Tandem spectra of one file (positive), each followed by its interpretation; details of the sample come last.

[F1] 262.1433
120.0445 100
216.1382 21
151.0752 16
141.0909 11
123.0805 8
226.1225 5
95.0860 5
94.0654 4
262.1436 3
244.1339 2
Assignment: Ion C15H20NO3+, likely [M+H]+ of C15H19NO3; structure open. Confidence 0.98. It comes off at 3.6 min.
Fragment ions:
  95.0860 = C7H11+
  120.0445 = C7H6NO+
  123.0805 = C8H11O+
  141.0909 = C8H13O2+
  151.0752 = C9H11O2+
  216.1382 = C14H18NO+
  226.1225 = C15H16NO+
  262.1436 = C15H20NO3+ precursor
Candidates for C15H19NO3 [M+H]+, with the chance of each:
  7-(4-aminophenyl)-2,4-dimethyl-7-oxo-hept-5-enoic acid, CC(C=CC(=O)c1ccc(N)cc1)CC(C)C(=O)O (0.40)
  CC(C=CC(=O)O)CC(C)C(=O)c1ccc(N)cc1 (in silico) (0.06)
  other (0.54)

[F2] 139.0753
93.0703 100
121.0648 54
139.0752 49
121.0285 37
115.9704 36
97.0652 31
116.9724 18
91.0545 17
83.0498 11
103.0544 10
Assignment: The ion is C8H11O2+. Confidence 1.00. It comes off at 3.9 min.
Fragment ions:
  83.0498 = C5H7O+
  91.0545 = C7H7+
  93.0703 = C7H9+
  97.0652 = C6H9O+
  103.0544 = C8H7+
  121.0648 = C8H9O+
  139.0752 = C8H11O2+ precursor

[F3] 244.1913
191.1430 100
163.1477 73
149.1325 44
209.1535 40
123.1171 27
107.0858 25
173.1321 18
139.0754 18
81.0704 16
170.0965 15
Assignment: Ion C13H26NO3+, likely [M+NH4]+ of C13H22O3; structure open. Confidence 0.93. It comes off at 3.9 min.
Fragment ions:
  81.0704 = C6H9+
  107.0858 = C8H11+
  123.1171 = C9H15+
  149.1325 = C11H17+
  163.1477 = C12H19+
  173.1321 = C13H17+
  191.1430 = C13H19O+
  209.1535 = C13H21O2+

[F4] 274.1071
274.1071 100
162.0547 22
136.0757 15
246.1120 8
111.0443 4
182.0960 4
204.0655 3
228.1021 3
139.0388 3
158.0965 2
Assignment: Ion C15H16NO4+, likely [M+H]+ of C15H15NO4; structure open. Confidence 0.95. It comes off at 3.4 min.
Fragment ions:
  111.0443 = C6H7O2+
  136.0757 = C8H10NO+
  139.0388 = C7H7O3+
  158.0965 = C11H12N+
  162.0547 = C9H8NO2+
  182.0960 = C13H12N+
  204.0655 = C11H10NO3+
  228.1021 = C14H14NO2+
  246.1120 = C14H16NO3+
  274.1071 = C15H16NO4+ precursor

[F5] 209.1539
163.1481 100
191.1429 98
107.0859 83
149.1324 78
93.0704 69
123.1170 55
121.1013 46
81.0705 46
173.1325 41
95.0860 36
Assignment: The ion is C13H21O2+. Confidence 1.00. It comes off at 3.8 min.
Fragment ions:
  81.0705 = C6H9+
  93.0704 = C7H9+
  95.0860 = C7H11+
  107.0859 = C8H11+
  121.1013 = C9H13+
  123.1170 = C9H15+
  149.1324 = C11H17+
  163.1481 = C12H19+
  173.1325 = C13H17+
  191.1429 = C13H19O+

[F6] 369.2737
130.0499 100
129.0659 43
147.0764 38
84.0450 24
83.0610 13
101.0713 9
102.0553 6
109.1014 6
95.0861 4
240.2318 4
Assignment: Ion C20H37N2O4+, likely [M+H]+ of C20H36N2O4; structure open. Likely class: Carboxylic acids and derivatives. Confidence 0.96. It comes off at 4.2 min.
Fragment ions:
  83.0610 = C4H7N2+
  84.0450 = C4H6NO+
  95.0861 = C7H11+
  101.0713 = C4H9N2O+
  102.0553 = C4H8NO2+
  109.1014 = C8H13+
  129.0659 = C5H9N2O2+
  130.0499 = C5H8NO3+
  147.0764 = C5H11N2O3+

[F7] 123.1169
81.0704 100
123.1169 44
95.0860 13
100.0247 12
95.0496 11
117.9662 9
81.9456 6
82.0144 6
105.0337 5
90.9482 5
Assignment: The ion is C9H15+. Confidence 0.95. It comes off at 4.0 min.
Fragment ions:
  81.0704 = C6H9+
  95.0860 = C7H11+
  123.1169 = C9H15+ precursor

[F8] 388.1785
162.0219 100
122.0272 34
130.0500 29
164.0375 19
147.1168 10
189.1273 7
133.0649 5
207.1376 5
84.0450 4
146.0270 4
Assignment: The ion is C18H30NO6S+. Likely class: Carboxylic acids and derivatives. Confidence 1.00. It comes off at 3.7 min.
Fragment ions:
  84.0450 = C4H6NO+
  122.0272 = C3H8NO2S+
  130.0500 = C5H8NO3+
  133.0649 = C9H9O+
  146.0270 = C5H8NO2S+
  147.1168 = C11H15+
  162.0219 = C5H8NO3S+
  164.0375 = C5H10NO3S+
  189.1273 = C13H17O+
  207.1376 = C13H19O2+

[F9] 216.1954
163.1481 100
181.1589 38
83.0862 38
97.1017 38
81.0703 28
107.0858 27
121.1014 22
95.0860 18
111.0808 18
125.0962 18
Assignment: The ion is C12H26NO2+. Confidence 1.00. It comes off at 3.8 min.
Fragment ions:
  81.0703 = C6H9+
  83.0862 = C6H11+
  95.0860 = C7H11+
  97.1017 = C7H13+
  107.0858 = C8H11+
  111.0808 = C7H11O+
  121.1014 = C9H13+
  163.1481 = C12H19+
  181.1589 = C12H21O+

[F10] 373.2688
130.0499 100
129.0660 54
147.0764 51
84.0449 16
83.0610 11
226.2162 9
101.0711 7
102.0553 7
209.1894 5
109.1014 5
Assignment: Ion C19H37N2O5+, likely [M+H]+ of C19H36N2O5; structure open. Likely class: Carboxylic acids and derivatives. Confidence 1.00. It comes off at 3.9 min.
Fragment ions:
  83.0610 = C4H7N2+
  84.0449 = C4H6NO+
  101.0711 = C4H9N2O+
  102.0553 = C4H8NO2+
  109.1014 = C8H13+
  129.0660 = C5H9N2O2+
  130.0499 = C5H8NO3+
  147.0764 = C5H11N2O3+
  209.1894 = C14H25O+
  226.2162 = C14H28NO+
Candidates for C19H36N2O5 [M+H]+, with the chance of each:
  3-hydroxytetradecanoyl glutamine, CCCCCCCCCCCC(O)CC(=O)NC(CCC(N)=O)C(=O)O (in silico) (0.12)
  other (0.88)

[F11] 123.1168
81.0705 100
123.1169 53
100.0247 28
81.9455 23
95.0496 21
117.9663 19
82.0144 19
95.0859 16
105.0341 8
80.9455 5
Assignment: The ion is C9H15+. Confidence 0.95. It comes off at 3.4 min.
Fragment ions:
  81.0705 = C6H9+
  95.0859 = C7H11+
  123.1169 = C9H15+ precursor

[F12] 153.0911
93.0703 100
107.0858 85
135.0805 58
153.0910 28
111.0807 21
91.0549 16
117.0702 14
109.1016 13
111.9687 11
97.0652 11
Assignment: The ion is C9H13O2+. Confidence 1.00. It comes off at 3.9 min.
Fragment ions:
  91.0549 = C7H7+
  93.0703 = C7H9+
  97.0652 = C6H9O+
  107.0858 = C8H11+
  109.1016 = C8H13+
  111.0807 = C7H11O+
  117.0702 = C9H9+
  135.0805 = C9H11O+
  153.0910 = C9H13O2+ precursor

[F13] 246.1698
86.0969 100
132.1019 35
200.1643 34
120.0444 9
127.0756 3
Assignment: The ion is C12H24NO4+. Likely class: Carboxylic acids and derivatives. Confidence 1.00. It comes off at 3.4 min.
Fragment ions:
  86.0969 = C5H12N+
  120.0444 = C7H6NO+
  132.1019 = C6H14NO2+
  200.1643 = C11H22NO2+

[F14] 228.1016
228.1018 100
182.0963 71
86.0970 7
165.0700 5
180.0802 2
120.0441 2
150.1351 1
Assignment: The ion is C14H14NO2+. Confidence 1.00. It comes off at 3.5 min.
Fragment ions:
  165.0700 = C13H9+
  182.0963 = C13H12N+
  228.1018 = C14H14NO2+ precursor

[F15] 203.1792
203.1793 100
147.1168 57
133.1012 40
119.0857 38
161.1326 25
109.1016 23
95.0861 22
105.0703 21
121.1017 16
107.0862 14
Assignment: The ion is C15H23+. Confidence 1.00. It comes off at 3.7 min.
Fragment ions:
  95.0861 = C7H11+
  105.0703 = C8H9+
  107.0862 = C8H11+
  109.1016 = C8H13+
  119.0857 = C9H11+
  121.1017 = C9H13+
  133.1012 = C10H13+
  147.1168 = C11H15+
  161.1326 = C12H17+
  203.1793 = C15H23+ precursor

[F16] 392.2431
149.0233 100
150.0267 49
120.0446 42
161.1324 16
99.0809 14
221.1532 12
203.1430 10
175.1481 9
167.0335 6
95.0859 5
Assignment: Ion C22H34NO5+, likely [M+H]+ of C22H33NO5; structure open. Confidence 0.97. It comes off at 3.9 min.
Fragment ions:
  95.0859 = C7H11+
  99.0809 = C6H11O+
  120.0446 = C7H6NO+
  149.0233 = C8H5O3+
  161.1324 = C12H17+
  167.0335 = C8H7O4+
  175.1481 = C13H19+
  203.1430 = C14H19O+
  221.1532 = C14H21O2+

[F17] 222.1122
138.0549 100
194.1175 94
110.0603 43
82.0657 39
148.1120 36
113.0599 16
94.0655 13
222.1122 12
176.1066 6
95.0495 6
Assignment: Ion C12H16NO3+, likely [M+H]+ of C12H15NO3; structure open. Confidence 0.80. It comes off at 3.4 min.
Fragment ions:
  82.0657 = C5H8N+
  94.0655 = C6H8N+
  95.0495 = C6H7O+
  110.0603 = C6H8NO+
  113.0599 = C6H9O2+
  138.0549 = C7H8NO2+
  148.1120 = C10H14N+
  176.1066 = C11H14NO+
  194.1175 = C11H16NO2+
  222.1122 = C12H16NO3+ precursor
Candidates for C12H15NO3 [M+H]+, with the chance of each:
  CCC(C)C1C(=O)OCc2ccc(C=O)n21 (0.42)
  Cc1ccc(C=O)n1C1C(=O)OC(C)C1C (in silico) (0.03)
  other (0.55)

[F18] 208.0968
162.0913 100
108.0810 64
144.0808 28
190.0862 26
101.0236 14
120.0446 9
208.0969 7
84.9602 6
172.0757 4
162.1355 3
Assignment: Ion C11H14NO3+, likely [M+H]+ of C11H13NO3; structure open. Confidence 0.97. It comes off at 3.7 min.
Fragment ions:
  101.0236 = C4H5O3+
  108.0810 = C7H10N+
  120.0446 = C7H6NO+
  144.0808 = C10H10N+
  162.0913 = C10H12NO+
  190.0862 = C11H12NO2+
  208.0969 = C11H14NO3+ precursor
Candidates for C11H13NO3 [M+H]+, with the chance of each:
  3-[N-(4-methylphenyl)carbamoyl]propanoic acid, Cc1ccc(NC(=O)CCC(=O)O)cc1 (0.14)
  other (0.86)

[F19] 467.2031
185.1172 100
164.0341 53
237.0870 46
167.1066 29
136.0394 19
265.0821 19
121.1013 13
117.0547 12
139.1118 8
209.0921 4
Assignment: Ion C22H31N2O9+, likely [M+H]+ of C22H30N2O9; structure open. Confidence 0.98. It comes off at 3.8 min.
Fragment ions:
  117.0547 = C5H9O3+
  121.1013 = C9H13+
  136.0394 = C7H6NO2+
  139.1118 = C9H15O+
  164.0341 = C8H6NO3+
  167.1066 = C10H15O2+
  185.1172 = C10H17O3+
  209.0921 = C10H13N2O3+
  237.0870 = C11H13N2O4+
  265.0821 = C12H13N2O5+

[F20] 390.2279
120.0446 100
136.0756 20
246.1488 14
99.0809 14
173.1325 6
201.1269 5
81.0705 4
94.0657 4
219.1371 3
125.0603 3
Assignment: The ion is C22H32NO5+. Confidence 0.99. It comes off at 3.9 min.
Fragment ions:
  81.0705 = C6H9+
  99.0809 = C6H11O+
  120.0446 = C7H6NO+
  136.0756 = C8H10NO+
  173.1325 = C13H17+
  201.1269 = C14H17O+
  246.1488 = C15H20NO2+

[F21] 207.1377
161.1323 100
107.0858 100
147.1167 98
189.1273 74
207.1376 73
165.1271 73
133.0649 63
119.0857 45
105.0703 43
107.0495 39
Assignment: The ion is C13H19O2+. Confidence 1.00. It comes off at 4.1 min.
Fragment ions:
  105.0703 = C8H9+
  107.0495 = C7H7O+
  107.0858 = C8H11+
  119.0857 = C9H11+
  133.0649 = C9H9O+
  147.1167 = C11H15+
  161.1323 = C12H17+
  165.1271 = C11H17O+
  189.1273 = C13H17O+
  207.1376 = C13H19O2+ precursor

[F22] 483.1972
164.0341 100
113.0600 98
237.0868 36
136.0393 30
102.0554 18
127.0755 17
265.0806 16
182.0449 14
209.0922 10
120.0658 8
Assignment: The ion is C22H31N2O10+. Confidence 0.97. It comes off at 4.2 min.
Fragment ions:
  102.0554 = C4H8NO2+
  113.0600 = C6H9O2+
  120.0658 = C4H10NO3+
  127.0755 = C7H11O2+
  136.0393 = C7H6NO2+
  164.0341 = C8H6NO3+
  182.0449 = C8H8NO4+
  209.0922 = C10H13N2O3+
  237.0868 = C11H13N2O4+

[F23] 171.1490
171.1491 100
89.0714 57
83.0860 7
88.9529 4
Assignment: Ion C9H19N2O+, likely [M+H]+ of C9H18N2O; structure open. Confidence 0.93. It comes off at 4.0 min.
Fragment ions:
  83.0860 = C6H11+
  89.0714 = C3H9N2O+
  171.1491 = C9H19N2O+ precursor
Candidates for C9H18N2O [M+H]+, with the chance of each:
  2-amino-N-cyclohexylpropanamide, CC(N)C(=O)NC1CCCCC1 (0.07)
  2-(methylamino)-N-(1-methylcyclopentyl)acetamide, CNCC(=O)NC1(C)CCCC1 (0.04)
  1-Cyclohexyl-3-ethylurea, CCNC(=O)NC1CCCCC1 (0.04)
  other (0.85)

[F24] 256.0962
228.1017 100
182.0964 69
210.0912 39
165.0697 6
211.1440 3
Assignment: Ion C15H14NO3+, likely [M+H]+ of C15H13NO3; structure open. Confidence 0.80. It comes off at 3.4 min.
Fragment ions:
  165.0697 = C13H9+
  182.0964 = C13H12N+
  210.0912 = C14H12NO+
  228.1017 = C14H14NO2+
Candidates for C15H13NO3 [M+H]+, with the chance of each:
  O=Cc1ccc2n1C(Cc1ccccc1)C(=O)OC2 (0.31)
  other (0.69)

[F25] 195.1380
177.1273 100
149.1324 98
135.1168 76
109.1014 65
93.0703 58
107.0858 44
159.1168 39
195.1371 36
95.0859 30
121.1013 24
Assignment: Ion C12H19O2+, likely [M+H]+ of C12H18O2; structure open. Confidence 0.86. It comes off at 3.5 min.
Fragment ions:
  93.0703 = C7H9+
  95.0859 = C7H11+
  107.0858 = C8H11+
  109.1014 = C8H13+
  121.1013 = C9H13+
  135.1168 = C10H15+
  149.1324 = C11H17+
  159.1168 = C12H15+
  177.1273 = C12H17O+
  195.1371 = C12H19O2+ precursor

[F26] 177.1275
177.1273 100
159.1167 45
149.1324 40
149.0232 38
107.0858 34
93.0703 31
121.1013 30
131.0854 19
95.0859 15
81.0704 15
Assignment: The ion is C12H17O+. Confidence 1.00. Co-elutes with F25, which gives this ion as a fragment: possibly formed in the source. It comes off at 3.5 min.
Fragment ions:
  81.0704 = C6H9+
  93.0703 = C7H9+
  95.0859 = C7H11+
  107.0858 = C8H11+
  121.1013 = C9H13+
  131.0854 = C10H11+
  149.1324 = C11H17+
  159.1167 = C12H15+
  177.1273 = C12H17O+ precursor

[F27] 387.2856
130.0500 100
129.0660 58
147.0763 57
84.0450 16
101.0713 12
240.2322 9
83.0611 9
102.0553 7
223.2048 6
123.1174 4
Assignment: Ion C20H39N2O5+, likely [M+H]+ of C20H38N2O5; structure open. Likely class: Carboxylic acids and derivatives. Confidence 1.00. It comes off at 4.2 min.
Fragment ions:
  83.0611 = C4H7N2+
  84.0450 = C4H6NO+
  101.0713 = C4H9N2O+
  102.0553 = C4H8NO2+
  123.1174 = C9H15+
  129.0660 = C5H9N2O2+
  130.0500 = C5H8NO3+
  147.0763 = C5H11N2O3+
  240.2322 = C15H30NO+

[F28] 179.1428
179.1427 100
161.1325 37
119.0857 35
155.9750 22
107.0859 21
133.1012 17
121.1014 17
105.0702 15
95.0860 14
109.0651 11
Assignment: The ion is C12H19O+. Confidence 1.00. It comes off at 4.1 min.
Fragment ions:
  95.0860 = C7H11+
  105.0702 = C8H9+
  107.0859 = C8H11+
  109.0651 = C7H9O+
  119.0857 = C9H11+
  121.1014 = C9H13+
  133.1012 = C10H13+
  161.1325 = C12H17+
  179.1427 = C12H19O+ precursor

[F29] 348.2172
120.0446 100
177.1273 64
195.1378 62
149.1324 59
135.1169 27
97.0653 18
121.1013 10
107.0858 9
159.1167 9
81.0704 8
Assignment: Ion C20H30NO4+, likely [M+H]+ of C20H29NO4; structure open. Confidence 0.93. It comes off at 3.6 min.
Fragment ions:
  81.0704 = C6H9+
  97.0653 = C6H9O+
  107.0858 = C8H11+
  120.0446 = C7H6NO+
  121.1013 = C9H13+
  135.1169 = C10H15+
  149.1324 = C11H17+
  159.1167 = C12H15+
  177.1273 = C12H17O+
  195.1378 = C12H19O2+

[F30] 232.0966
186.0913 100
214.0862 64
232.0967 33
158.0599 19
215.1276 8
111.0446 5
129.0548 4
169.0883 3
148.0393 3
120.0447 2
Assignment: The ion is C13H14NO3+. Confidence 0.99. It comes off at 3.9 min.
Fragment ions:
  111.0446 = C6H7O2+
  129.0548 = C6H9O3+
  158.0599 = C10H8NO+
  186.0913 = C12H12NO+
  214.0862 = C13H12NO2+
  232.0967 = C13H14NO3+ precursor

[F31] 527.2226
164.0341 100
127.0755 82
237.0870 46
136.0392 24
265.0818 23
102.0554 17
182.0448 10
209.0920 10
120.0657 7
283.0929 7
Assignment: The ion is C24H35N2O11+. Confidence 0.97. It comes off at 3.7 min.
Fragment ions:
  102.0554 = C4H8NO2+
  120.0657 = C4H10NO3+
  127.0755 = C7H11O2+
  136.0392 = C7H6NO2+
  164.0341 = C8H6NO3+
  182.0448 = C8H8NO4+
  209.0920 = C10H13N2O3+
  237.0870 = C11H13N2O4+
  265.0818 = C12H13N2O5+
  283.0929 = C12H15N2O6+

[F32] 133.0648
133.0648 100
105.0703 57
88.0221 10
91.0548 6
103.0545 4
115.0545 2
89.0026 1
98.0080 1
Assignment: The ion is C9H9O+. Confidence 1.00. It comes off at 4.1 min.
Fragment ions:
  91.0548 = C7H7+
  103.0545 = C8H7+
  105.0703 = C8H9+
  133.0648 = C9H9O+ precursor

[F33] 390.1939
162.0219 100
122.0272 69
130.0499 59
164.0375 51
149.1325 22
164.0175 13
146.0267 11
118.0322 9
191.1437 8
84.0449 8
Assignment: Ion C18H32NO6S+, likely [M+H]+ of C18H31NO6S; structure open. Likely class: Carboxylic acids and derivatives. Confidence 0.94. It comes off at 3.7 min.
Fragment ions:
  84.0449 = C4H6NO+
  118.0322 = C4H8NOS+
  122.0272 = C3H8NO2S+
  130.0499 = C5H8NO3+
  146.0267 = C5H8NO2S+
  149.1325 = C11H17+
  162.0219 = C5H8NO3S+
  164.0175 = C8H6NOS+
  164.0375 = C5H10NO3S+
  191.1437 = C13H19O+

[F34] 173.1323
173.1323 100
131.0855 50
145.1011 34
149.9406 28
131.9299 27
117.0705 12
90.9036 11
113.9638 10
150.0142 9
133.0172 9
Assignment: The ion is C13H17+. Confidence 0.99. It comes off at 3.9 min.
Fragment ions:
  117.0705 = C9H9+
  131.0855 = C10H11+
  145.1011 = C11H13+
  173.1323 = C13H17+ precursor
Candidates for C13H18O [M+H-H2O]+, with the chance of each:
  4,6,7-trimethyl-1,2,3,4-tetrahydronaphthalen-1-ol, Cc1cc2c(cc1C)C(O)CCC2C (0.10)
  2,2,4,7-tetramethyl-1,3-dihydroinden-1-ol, Cc1ccc(C)c2c1CC(C)(C)C2O (0.04)
  other (0.86)

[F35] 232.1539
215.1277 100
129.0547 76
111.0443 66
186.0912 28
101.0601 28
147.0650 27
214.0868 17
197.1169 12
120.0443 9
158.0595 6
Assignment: The ion is C11H22NO4+. Confidence 1.00. It comes off at 4.0 min.
Fragment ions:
  101.0601 = C5H9O2+
  111.0443 = C6H7O2+
  129.0547 = C6H9O3+
  147.0650 = C6H11O4+
  197.1169 = C11H17O3+
  215.1277 = C11H19O4+

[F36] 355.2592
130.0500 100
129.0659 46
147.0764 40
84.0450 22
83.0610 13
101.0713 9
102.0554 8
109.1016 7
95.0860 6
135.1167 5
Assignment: Ion C19H35N2O4+, likely [M+H]+ of C19H34N2O4; structure open. Likely class: Carboxylic acids and derivatives. Confidence 0.97. It comes off at 3.9 min.
Fragment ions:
  83.0610 = C4H7N2+
  84.0450 = C4H6NO+
  95.0860 = C7H11+
  101.0713 = C4H9N2O+
  102.0554 = C4H8NO2+
  109.1016 = C8H13+
  129.0659 = C5H9N2O2+
  130.0500 = C5H8NO3+
  135.1167 = C10H15+
  147.0764 = C5H11N2O3+

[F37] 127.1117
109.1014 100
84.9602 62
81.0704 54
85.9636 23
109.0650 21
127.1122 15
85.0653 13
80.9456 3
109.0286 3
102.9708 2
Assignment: The ion is C8H15O+. Likely class: Organooxygen compounds. Confidence 1.00. It comes off at 3.4 min.
Fragment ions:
  81.0704 = C6H9+
  85.0653 = C5H9O+
  109.1014 = C8H13+
  127.1122 = C8H15O+ precursor
Candidates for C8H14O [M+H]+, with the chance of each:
  sulcatone, CC(=O)CCC=C(C)C (0.21)
  5-Octen-2-one, CCC=CCCC(C)=O (0.07)
  5-Octenal, CCC=CCCCC=O (0.05)
  5-Methyl-5-hepten-2-one, CC=C(C)CCC(C)=O (0.04)
  other (0.63)

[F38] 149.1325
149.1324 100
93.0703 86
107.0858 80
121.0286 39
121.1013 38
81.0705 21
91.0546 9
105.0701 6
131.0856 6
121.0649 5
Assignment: The ion is C11H17+. Confidence 1.00. It comes off at 3.9 min.
Fragment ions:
  81.0705 = C6H9+
  91.0546 = C7H7+
  93.0703 = C7H9+
  105.0701 = C8H9+
  107.0858 = C8H11+
  121.1013 = C9H13+
  149.1324 = C11H17+ precursor

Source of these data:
Source: Streptomyces albus
Acquired on: Q Exactive
Preparation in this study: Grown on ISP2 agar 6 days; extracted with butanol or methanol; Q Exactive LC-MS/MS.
Medium: ISP2 agar
Time: 6 days
Strain: J1074
Study: Streptomyces albus J1074
